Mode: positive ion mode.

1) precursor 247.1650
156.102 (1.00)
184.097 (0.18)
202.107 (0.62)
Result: The ion is C11H23N2O4+. RT 0.8 min.
Annotated peaks: 202.107 C9H16NO4+ (loss of C2H7N) | 184.097 C9H14NO3+ (loss of C2H9NO) | 156.102 C8H14NO2+ (loss of C3H9NO2)

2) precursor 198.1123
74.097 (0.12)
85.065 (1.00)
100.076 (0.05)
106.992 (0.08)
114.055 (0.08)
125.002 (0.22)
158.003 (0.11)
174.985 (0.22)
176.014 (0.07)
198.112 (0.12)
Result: The ion is C10H16NO3+. RT 1.0 min.
Annotated peaks: 198.112 C10H16NO3+ (precursor) | 114.055 C5H8NO2+ (loss of C5H8O) | 100.076 C5H10NO+ (loss of C5H6O2) | 85.065 C5H9O+ | 74.097 C4H12N+

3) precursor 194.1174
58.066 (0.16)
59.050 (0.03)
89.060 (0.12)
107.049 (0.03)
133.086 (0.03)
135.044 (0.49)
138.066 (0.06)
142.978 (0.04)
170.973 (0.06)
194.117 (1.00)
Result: The ion is C11H16NO2+. RT 1.0 min.
Annotated peaks: 194.117 C11H16NO2+ (precursor) | 135.044 C8H7O2+ (loss of C3H9N) | 107.049 C7H7O+ (loss of C4H9NO) | 59.050 C3H7O+ | 58.066 C3H8N+
Structure candidates for C11H16NO2 [M]+, most likely first: 0.15 (4-carboxyphenyl)methyl-trimethylazanium, C[N+](C)(C)Cc1ccc(C(=O)O)cc1 | 0.07 C[N+](C)(C)CC(=O)c1ccc(O)cc1 (in silico) | 0.78 none of these

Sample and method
Instrument: Q Exactive
Run type: standard
Method: C18 RP UHPLC positive, Q Exactive
Material: standard mix
Dataset: Neurogerm Core buffer-stored samples.
